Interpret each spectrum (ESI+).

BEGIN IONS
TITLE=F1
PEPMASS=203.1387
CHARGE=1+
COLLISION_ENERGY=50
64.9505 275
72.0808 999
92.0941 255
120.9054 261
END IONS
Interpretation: Composition C9H19N2O3+; not identified further. Class: Carboxylic acids and derivatives. Retention time: 2.1 min.
Peaks: m/z 72.0808 C4H10N+

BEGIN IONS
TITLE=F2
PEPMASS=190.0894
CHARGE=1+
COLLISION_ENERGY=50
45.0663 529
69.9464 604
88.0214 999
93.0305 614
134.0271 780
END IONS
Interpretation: Likely formula C8H15NO2S ([M+H]+, ion C8H16NO2S+). Class: Carboxylic acids and derivatives. Retention time: 2.5 min.
Peaks: m/z 88.0214 C3H6NS+; m/z 134.0271 C4H8NO2S+

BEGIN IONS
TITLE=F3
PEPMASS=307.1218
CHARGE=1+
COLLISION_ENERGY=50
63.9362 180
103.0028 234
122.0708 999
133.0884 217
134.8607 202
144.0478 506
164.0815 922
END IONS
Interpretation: Likely formula C14H19N4O2S ([M]+, ion C14H19N4O2S+). Class: Diazines. Retention time: 2.7 min.
Peaks: m/z 122.0708 C6H8N3+; m/z 144.0478 C6H10NOS+; m/z 164.0815 C8H10N3O+
Possible structures for C14H19N4O2S [M]+ (probability): CC(=O)Nc1nc(C)ncc1C[n+]1csc(CCO)c1C (in silico): 0.20; CC(=O)OCCc1sc[n+](Cc2cnc(C)nc2N)c1C: 0.09; CC(=O)Nc1ccc(C[n+]2csc(CCO)c2C)c(N)n1: 0.03; not listed: 0.68

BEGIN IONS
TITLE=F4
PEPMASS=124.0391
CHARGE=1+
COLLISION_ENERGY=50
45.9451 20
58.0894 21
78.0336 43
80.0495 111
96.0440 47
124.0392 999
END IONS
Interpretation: Composition C6H6NO2+; not identified further. Possibly formed in the source. Retention time: 2.9 min.
Peaks: m/z 78.0336 C5H4N+; m/z 80.0495 C5H6N+; m/z 96.0440 C5H6NO+; m/z 124.0392 precursor

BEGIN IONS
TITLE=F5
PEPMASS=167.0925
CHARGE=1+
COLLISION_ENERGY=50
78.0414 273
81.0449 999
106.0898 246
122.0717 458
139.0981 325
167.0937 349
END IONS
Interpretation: Likely formula C7H10N4O ([M+H]+, ion C7H11N4O+). Retention time: 3.0 min.
Peaks: m/z 81.0449 C4H5N2+; m/z 122.0717 C6H8N3+; m/z 139.0981 C6H11N4+; m/z 167.0937 precursor
Possible structures for C7H10N4O [M+H]+ (probability): 4-amino-5-formamidomethyl-2-methylpyrimidine, Cc1ncc(CNC=O)c(N)n1: 0.44; Cc1cnc(CNC=O)nc1N (in silico): 0.06; 4-amino-6-ethylpyrimidine-5-carboxamide, CCc1ncnc(N)c1C(N)=O: 0.03; not listed: 0.47

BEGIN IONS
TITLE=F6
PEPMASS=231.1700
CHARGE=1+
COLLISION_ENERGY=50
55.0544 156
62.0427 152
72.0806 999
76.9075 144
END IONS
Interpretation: Likely formula C11H22N2O3 ([M+H]+, ion C11H23N2O3+). Class: Carboxylic acids and derivatives. Retention time: 3.8 min.
Peaks: m/z 55.0544 C4H7+; m/z 72.0806 C4H10N+
Possible structures for C11H22N2O3 [M+H]+ (probability): ValylIsoleucine, CCC(C)C(NC(=O)C(N)C(C)C)C(=O)O: 0.30; Valylleucine, CC(C)CC(NC(=O)C(N)C(C)C)C(=O)O: 0.10; not listed: 0.60

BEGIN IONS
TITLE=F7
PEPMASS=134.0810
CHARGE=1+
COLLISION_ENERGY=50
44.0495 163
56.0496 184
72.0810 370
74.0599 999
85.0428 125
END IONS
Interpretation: Likely formula C5H11NO3 ([M+H]+, ion C5H12NO3+). Retention time: 4.5 min.
Peaks: m/z 44.0495 C2H6N+; m/z 56.0496 C3H6N+; m/z 72.0810 C4H10N+; m/z 74.0599 C3H8NO+

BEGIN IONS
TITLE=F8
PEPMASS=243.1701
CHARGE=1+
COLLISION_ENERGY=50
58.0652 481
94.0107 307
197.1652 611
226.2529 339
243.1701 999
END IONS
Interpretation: Composition C12H23N2O3+; not identified further. Class: Carboxylic acids and derivatives. Retention time: 5.2 min.
Peaks: m/z 58.0652 C3H8N+; m/z 197.1652 C11H21N2O+; m/z 243.1701 precursor

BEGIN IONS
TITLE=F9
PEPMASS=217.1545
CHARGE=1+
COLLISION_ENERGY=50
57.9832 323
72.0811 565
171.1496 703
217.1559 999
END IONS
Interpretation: Composition C10H21N2O3+; not identified further. Class: Carboxylic acids and derivatives. Retention time: 5.6 min.
Peaks: m/z 72.0811 C4H10N+; m/z 171.1496 C9H19N2O+; m/z 217.1559 precursor
Possible structures for C10H20N2O3 [M+H]+ (probability): Valylvaline, CC(C)C(N)C(=O)NC(C(=O)O)C(C)C: 0.42; 2-(2-aminopentanoylamino)-3-methylbutanoic acid, CCCC(N)C(=O)NC(C(=O)O)C(C)C: 0.09; 2-[[(2S)-2-amino-3-methylbutanoyl]amino]pentanoic acid, CCCC(NC(=O)C(N)C(C)C)C(=O)O: 0.04; not listed: 0.45

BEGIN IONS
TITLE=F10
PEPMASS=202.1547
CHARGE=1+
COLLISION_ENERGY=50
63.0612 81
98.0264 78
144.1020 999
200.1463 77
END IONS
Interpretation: Composition C9H20N3O2+; not identified further. Retention time: 5.6 min.
Peaks: m/z 144.1020 C7H14NO2+

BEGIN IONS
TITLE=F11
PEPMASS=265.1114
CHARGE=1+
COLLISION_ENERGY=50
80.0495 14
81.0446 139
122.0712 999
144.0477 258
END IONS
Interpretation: Composition C12H17N4OS+; not identified further. Class: Diazines. Retention time: 5.8 min.
Peaks: m/z 81.0446 C4H5N2+; m/z 122.0712 C6H8N3+; m/z 144.0477 C6H10NOS+

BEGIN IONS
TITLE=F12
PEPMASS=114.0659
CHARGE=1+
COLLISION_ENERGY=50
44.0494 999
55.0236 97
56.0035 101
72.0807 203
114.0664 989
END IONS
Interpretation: Composition C4H8N3O+; not identified further. Retention time: 6.3 min.
Peaks: m/z 44.0494 C2H6N+; m/z 114.0664 precursor
Possible structures for C4H7N3O [M+H]+ (probability): Creatinine, CN1CC(=O)NC1=N: 0.34; not listed: 0.66

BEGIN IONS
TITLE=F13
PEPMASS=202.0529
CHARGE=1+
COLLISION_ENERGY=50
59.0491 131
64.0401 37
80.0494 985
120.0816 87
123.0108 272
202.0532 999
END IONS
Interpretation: Composition C8H12NO3S+; not identified further. Class: Pyridines and derivatives. Retention time: 6.9 min.
Peaks: m/z 59.0491 C3H7O+; m/z 80.0494 C5H6N+; m/z 120.0816 C8H10N+; m/z 123.0108 C3H7O3S+; m/z 202.0532 precursor
Possible structures for C8H11NO3S [M+H]+ (probability): 3-pyridin-1-ium-1-ylpropane-1-sulfonic acid, O=S(=O)([O-])CCC[n+]1ccccc1: 0.15; not listed: 0.85

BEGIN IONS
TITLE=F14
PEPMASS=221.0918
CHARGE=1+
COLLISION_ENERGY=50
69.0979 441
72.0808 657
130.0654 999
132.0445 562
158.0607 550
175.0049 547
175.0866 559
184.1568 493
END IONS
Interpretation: Composition C11H13N2O3+; not identified further. Retention time: 6.9 min.
Peaks: m/z 130.0654 C9H8N+; m/z 132.0445 C8H6NO+; m/z 158.0607 C10H8NO+; m/z 175.0866 C10H11N2O+
Possible structures for C11H12N2O3 [M+H]+ (probability): 2-hydroxy-tryptophan, NC(Cc1c(O)[nH]c2ccccc12)C(=O)O: 0.20; Oxindolylalanine, NC(CC1C(=O)Nc2ccccc21)C(=O)O: 0.12; 2-amino-3-(5-oxo-2,3-dihydroindol-3-yl)propanoic acid, NC(CC1CN=C2C=CC(=O)C=C21)C(=O)O: 0.05; not listed: 0.63

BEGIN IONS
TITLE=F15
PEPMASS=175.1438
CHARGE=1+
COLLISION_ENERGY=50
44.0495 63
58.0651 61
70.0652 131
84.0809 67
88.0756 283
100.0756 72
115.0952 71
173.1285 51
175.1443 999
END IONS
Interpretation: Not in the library, but it fragments like 1-Piperazineethanol (OCCN1CCNCC1) offset by +44.0262 = +C2H4O. So [M+H]+ of C8H18N2O2. The link is tentative. Retention time: 7.1 min.
Peaks: m/z 44.0495 C2H6N+; m/z 58.0651 C3H8N+; m/z 70.0652 C4H8N+; m/z 84.0809 C5H10N+; m/z 88.0756 C4H10NO+; m/z 100.0756 C5H10NO+; m/z 175.1443 precursor

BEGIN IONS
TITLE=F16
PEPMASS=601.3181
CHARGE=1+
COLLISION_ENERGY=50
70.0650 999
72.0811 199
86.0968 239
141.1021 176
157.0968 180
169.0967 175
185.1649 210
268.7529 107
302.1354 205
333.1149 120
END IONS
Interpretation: Likely formula C26H44N6O10 ([M+H]+, ion C26H45N6O10+). Retention time: 7.2 min.
Peaks: m/z 70.0650 C4H8N+; m/z 72.0811 C4H10N+; m/z 86.0968 C5H12N+; m/z 141.1021 C7H13N2O+; m/z 157.0968 C7H13N2O2+; m/z 169.0967 C8H13N2O2+; m/z 185.1649 C10H21N2O+; m/z 333.1149 C10H17N6O7+

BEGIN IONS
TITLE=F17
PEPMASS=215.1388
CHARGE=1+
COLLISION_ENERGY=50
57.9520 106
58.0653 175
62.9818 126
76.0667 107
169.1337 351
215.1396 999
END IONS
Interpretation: Composition C10H19N2O3+; not identified further. Retention time: 7.4 min.
Peaks: m/z 58.0653 C3H8N+; m/z 169.1337 C9H17N2O+; m/z 215.1396 precursor

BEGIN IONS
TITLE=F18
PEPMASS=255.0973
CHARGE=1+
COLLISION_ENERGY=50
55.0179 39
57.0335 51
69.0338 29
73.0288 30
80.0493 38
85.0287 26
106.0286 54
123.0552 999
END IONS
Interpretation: Level 2: Nicotinamide riboside | C11H15N2O5 | [M]+ | NC(=O)c1ccc[n+](C2OC(CO)C(O)C2O)c1. Retention time: 7.4 min.
Peaks: m/z 55.0179 C3H3O+; m/z 57.0335 C3H5O+; m/z 69.0338 C4H5O+; m/z 73.0288 C3H5O2+; m/z 80.0493 C5H6N+; m/z 85.0287 C4H5O2+; m/z 106.0286 C6H4NO+; m/z 123.0552 C6H7N2O+

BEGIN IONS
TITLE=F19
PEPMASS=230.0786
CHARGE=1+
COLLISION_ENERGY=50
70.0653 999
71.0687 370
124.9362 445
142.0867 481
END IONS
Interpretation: Composition C8H17KNO4+; not identified further. Another ion of the same compound would help confirm this. Retention time: 8.0 min.
Peaks: m/z 70.0653 C4H8N+; m/z 142.0867 C7H12NO2+

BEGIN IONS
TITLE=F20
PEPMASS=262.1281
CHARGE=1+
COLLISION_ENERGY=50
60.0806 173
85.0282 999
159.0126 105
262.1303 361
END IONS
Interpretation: Composition C11H20NO6+; not identified further. Retention time: 9.0 min.
Peaks: m/z 60.0806 C3H10N+; m/z 85.0282 C4H5O2+; m/z 262.1303 precursor

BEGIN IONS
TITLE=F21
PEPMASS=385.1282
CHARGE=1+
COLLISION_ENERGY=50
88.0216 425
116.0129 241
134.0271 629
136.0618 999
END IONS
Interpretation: Best structure, with high confidence: S-adenosylhomocysteine, Nc1ncnc2c1ncn2C1OC(CSCCC(N)C(=O)O)C(O)C1O (C14H20N6O5S, [M+H]+). Retention time: 9.4 min.
Peaks: m/z 88.0216 C3H6NS+; m/z 134.0271 C4H8NO2S+ (*SCCC(N)C(=O)O); m/z 136.0618 C5H6N5+ protonated adenine
Possible structures for C14H20N6O5S [M+H]+ (probability): S-adenosylhomocysteine, Nc1ncnc2c1ncn2C1OC(CSCCC(N)C(=O)O)C(O)C1O: 0.90; not listed: 0.10

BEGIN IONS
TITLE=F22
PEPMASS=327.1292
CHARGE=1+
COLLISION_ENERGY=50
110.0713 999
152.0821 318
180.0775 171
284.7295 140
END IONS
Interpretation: Likely formula C13H18N4O6 ([M+H]+, ion C13H19N4O6+). Retention time: 9.5 min.
Peaks: m/z 110.0713 C5H8N3+; m/z 152.0821 C7H10N3O+; m/z 180.0775 C8H10N3O2+
Possible structures for C13H18N4O6 [M+H]+ (probability): CC(=O)NC(Cc1cnc[nH]1)C(=O)NC(CCC(=O)O)C(=O)O (in silico): 0.14; not listed: 0.86

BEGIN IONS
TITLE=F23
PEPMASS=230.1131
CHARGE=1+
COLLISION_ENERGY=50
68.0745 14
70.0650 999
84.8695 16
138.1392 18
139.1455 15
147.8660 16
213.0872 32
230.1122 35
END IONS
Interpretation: Composition C9H16N3O4+; not identified further. Retention time: 10.6 min.
Peaks: m/z 70.0650 C4H8N+; m/z 230.1122 precursor
Possible structures for C9H15N3O4 [M+H]+ (probability): Pro-Gly-Gly, O=C(O)CNC(=O)CNC(=O)C1CCCN1: 0.20; not listed: 0.80

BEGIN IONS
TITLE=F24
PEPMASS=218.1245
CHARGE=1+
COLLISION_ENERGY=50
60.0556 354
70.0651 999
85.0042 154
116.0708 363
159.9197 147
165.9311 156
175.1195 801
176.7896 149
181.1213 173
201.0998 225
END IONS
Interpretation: Likely formula C7H15N5O3 ([M+H]+, ion C7H16N5O3+). Class: Carboxylic acids and derivatives. Retention time: 10.9 min.
Peaks: m/z 70.0651 C4H8N+; m/z 116.0708 C5H10NO2+; m/z 175.1195 C6H15N4O2+
Possible structures for C7H15N5O3 [M+H]+ (probability): carbamoyl 2-amino-5-(diaminomethylideneamino)pentanoate, NC(=O)OC(=O)C(N)CCCN=C(N)N: 0.13; NC(=O)NC(CCCN=C(N)N)C(=O)O: 0.09; not listed: 0.78

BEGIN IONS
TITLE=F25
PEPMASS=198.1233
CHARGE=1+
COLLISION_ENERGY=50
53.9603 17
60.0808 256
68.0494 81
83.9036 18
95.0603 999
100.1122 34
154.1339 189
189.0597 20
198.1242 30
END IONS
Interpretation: Composition C9H16N3O2+; not identified further. Class: Carboxylic acids and derivatives. Retention time: 11.0 min.
Peaks: m/z 60.0808 C3H10N+; m/z 68.0494 C4H6N+; m/z 95.0603 C5H7N2+; m/z 154.1339 C8H16N3+; m/z 198.1242 precursor

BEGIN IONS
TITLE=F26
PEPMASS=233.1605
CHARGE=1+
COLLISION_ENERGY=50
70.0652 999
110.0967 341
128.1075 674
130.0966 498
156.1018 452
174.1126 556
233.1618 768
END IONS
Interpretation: Likely formula C9H20N4O3 ([M+H]+, ion C9H21N4O3+). Class: Carboxylic acids and derivatives. Retention time: 11.0 min.
Peaks: m/z 70.0652 C4H8N+; m/z 110.0967 C7H12N+; m/z 128.1075 C7H14NO+; m/z 130.0966 C5H12N3O+; m/z 156.1018 C8H14NO2+; m/z 174.1126 C8H16NO3+; m/z 233.1618 precursor
Possible structures for C9H20N4O3 [M+H]+ (probability): CC(O)CNC(CCCN=C(N)N)C(=O)O (in silico): 0.16; not listed: 0.84

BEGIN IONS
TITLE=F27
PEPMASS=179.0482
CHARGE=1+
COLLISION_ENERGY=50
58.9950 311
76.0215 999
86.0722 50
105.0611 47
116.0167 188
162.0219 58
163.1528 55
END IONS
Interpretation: Composition C5H11N2O3S+; not identified further. Class: Carboxylic acids and derivatives. Retention time: 11.3 min.
Peaks: m/z 58.9950 C2H3S+; m/z 76.0215 C2H6NS+; m/z 116.0167 C4H6NOS+; m/z 162.0219 C5H8NO3S+

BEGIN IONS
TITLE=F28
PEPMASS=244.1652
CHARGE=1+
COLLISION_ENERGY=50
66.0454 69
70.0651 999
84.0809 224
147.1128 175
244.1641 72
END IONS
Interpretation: Likely formula C11H21N3O3 ([M+H]+, ion C11H22N3O3+). Class: Carboxylic acids and derivatives. Retention time: 12.9 min.
Peaks: m/z 70.0651 C4H8N+; m/z 84.0809 C5H10N+; m/z 147.1128 C6H15N2O2+; m/z 244.1641 precursor
Possible structures for C11H21N3O3 [M+H]+ (probability): N6-Prolyl-Lysine, NC(CCCCNC(=O)C1CCCN1)C(=O)O: 0.10; prolyllysine, NCCCCC(NC(=O)C1CCCN1)C(=O)O: 0.06; not listed: 0.84

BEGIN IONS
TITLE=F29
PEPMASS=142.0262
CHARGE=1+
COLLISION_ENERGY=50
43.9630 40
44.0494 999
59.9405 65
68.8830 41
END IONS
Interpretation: Composition C2H9NO4P+; not identified further. Retention time: 13.0 min.
Peaks: m/z 44.0494 C2H6N+
Possible structures for C2H8NO4P [M+H]+ (probability): Ethanolamine phosphate, NCCOP(=O)(O)O: 0.30; not listed: 0.70

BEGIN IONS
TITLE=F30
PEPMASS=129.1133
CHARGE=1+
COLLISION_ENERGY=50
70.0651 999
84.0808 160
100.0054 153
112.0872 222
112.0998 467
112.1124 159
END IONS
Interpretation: Likely formula C5H12N4 ([M+H]+, ion C5H13N4+). Retention time: 13.0 min.
Peaks: m/z 70.0651 C4H8N+; m/z 112.0872 C5H10N3+
Possible structures for C5H12N4 [M+H]+ (probability): N=CCCCNC(=N)N (in silico): 0.15; not listed: 0.85

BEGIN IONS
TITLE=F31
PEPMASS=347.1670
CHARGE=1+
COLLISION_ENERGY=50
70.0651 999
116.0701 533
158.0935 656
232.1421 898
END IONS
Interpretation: Likely formula C12H22N6O6 ([M+H]+, ion C12H23N6O6+). Retention time: 13.9 min.
Peaks: m/z 70.0651 C4H8N+; m/z 116.0701 C5H10NO2+
Possible structures for C12H22N6O6 [M+H]+ (probability): Asp-Gly-Arg, NC(N)=NCCCC(NC(=O)CNC(=O)C(N)CC(=O)O)C(=O)O: 0.21; not listed: 0.79

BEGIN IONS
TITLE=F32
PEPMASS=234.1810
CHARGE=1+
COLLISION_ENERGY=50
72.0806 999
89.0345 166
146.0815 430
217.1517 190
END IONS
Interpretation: Likely formula C10H23N3O3 ([M+H]+, ion C10H24N3O3+). Retention time: 14.6 min.
Peaks: m/z 72.0806 C4H10N+; m/z 89.0345 C2H5N2O2+; m/z 146.0815 C6H12NO3+
Possible structures for C10H23N3O3 [M+H]+ (probability): NCCCCNCCCNC(=O)C(O)CO (in silico): 0.17; NCCCNCCCCNC(=O)C(O)CO (in silico): 0.05; not listed: 0.78

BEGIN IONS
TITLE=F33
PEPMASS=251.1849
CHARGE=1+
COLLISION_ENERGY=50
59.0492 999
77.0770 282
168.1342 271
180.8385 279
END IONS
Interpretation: Composition C12H27O5+; not identified further. Retention time: 14.7 min.
Peaks: m/z 59.0492 C3H7O+
Possible structures for C12H26O5 [M+H]+ (probability): Tetrapropylene glycol, CC(O)COC(C)COC(C)COC(C)CO: 0.30; not listed: 0.70

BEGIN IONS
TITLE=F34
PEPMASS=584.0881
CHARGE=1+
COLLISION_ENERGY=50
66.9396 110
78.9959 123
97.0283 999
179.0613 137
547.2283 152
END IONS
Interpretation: Composition C15H28N3O17P2+; not identified further. Class: Pyrimidine nucleotides. Retention time: 15.2 min.
Peaks: m/z 97.0283 C5H5O2+
Possible structures for C15H24N2O17P2 [M+NH4]+ (probability): O=c1ccn(C2OC(COP(=O)(O)OP(=O)(O)OC3OC(C(O)CO)C(O)C3O)C(O)C2O)c(=O)[nH]1: 0.10; Uridine diphosphate glucose, O=c1nc(O)ccn1C1OC(COP(=O)(O)OP(=O)(O)OC2OC(CO)C(O)C(O)C2O)C(O)C1O: 0.05; O=c1ccn(C2OC(COP(=O)(O)OP(=O)(O)OCC3(O)OC(CO)C(O)C3O)C(O)C2O)c(=O)[nH]1: 0.04; O=c1ccn(C2OC(COP(=O)(OC3OC(CO)C(O)C(O)C3O)OP(=O)(O)O)C(O)C2O)c(=O)[nH]1: 0.03; not listed: 0.78

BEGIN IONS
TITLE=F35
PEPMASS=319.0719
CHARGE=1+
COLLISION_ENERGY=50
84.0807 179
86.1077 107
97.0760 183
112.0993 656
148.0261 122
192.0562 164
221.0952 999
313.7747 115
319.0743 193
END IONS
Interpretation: Likely formula C8H19N2O7PS ([M+H]+, ion C8H20N2O7PS+). Class: Organic phosphoric acids and derivatives. Retention time: 15.3 min.
Peaks: m/z 84.0807 C5H10N+; m/z 97.0760 C5H9N2+; m/z 148.0261 C7H4N2O2+•; m/z 221.0952 C8H17N2O3S+; m/z 319.0743 precursor
Possible structures for C8H19N2O7PS [M+H]+ (probability): O=P(O)(O)OCCN1CCN(CCS(=O)(=O)O)CC1 (in silico): 0.24; not listed: 0.76

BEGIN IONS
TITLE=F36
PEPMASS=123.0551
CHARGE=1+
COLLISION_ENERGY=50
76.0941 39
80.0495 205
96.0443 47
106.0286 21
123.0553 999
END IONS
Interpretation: Best structure, with high confidence: Nicotinamide, NC(=O)c1cccnc1 (C6H6N2O, [M+H]+). Retention time: 16.0 min.
Peaks: m/z 80.0495 C5H6N+; m/z 96.0443 C5H6NO+; m/z 106.0286 C6H4NO+; m/z 123.0553 precursor
Possible structures for C6H6N2O [M+H]+ (probability): Nicotinamide, NC(=O)c1cccnc1: 0.91; not listed: 0.09

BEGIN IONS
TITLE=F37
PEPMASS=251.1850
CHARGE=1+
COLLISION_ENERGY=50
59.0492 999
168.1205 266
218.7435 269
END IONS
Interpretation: Composition C12H27O5+; not identified further. Retention time: 18.9 min.
Peaks: m/z 59.0492 C3H7O+
Possible structures for C12H26O5 [M+H]+ (probability): Tetrapropylene glycol, CC(O)COC(C)COC(C)COC(C)CO: 0.37; not listed: 0.63

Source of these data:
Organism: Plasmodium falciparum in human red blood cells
Acquired on: Thermo Orbitrap Exploris 240
Strain: PfD7-GFP
Time: 8 h
Material: red blood cells
Dose: 41 µM
Health: infected
Sample: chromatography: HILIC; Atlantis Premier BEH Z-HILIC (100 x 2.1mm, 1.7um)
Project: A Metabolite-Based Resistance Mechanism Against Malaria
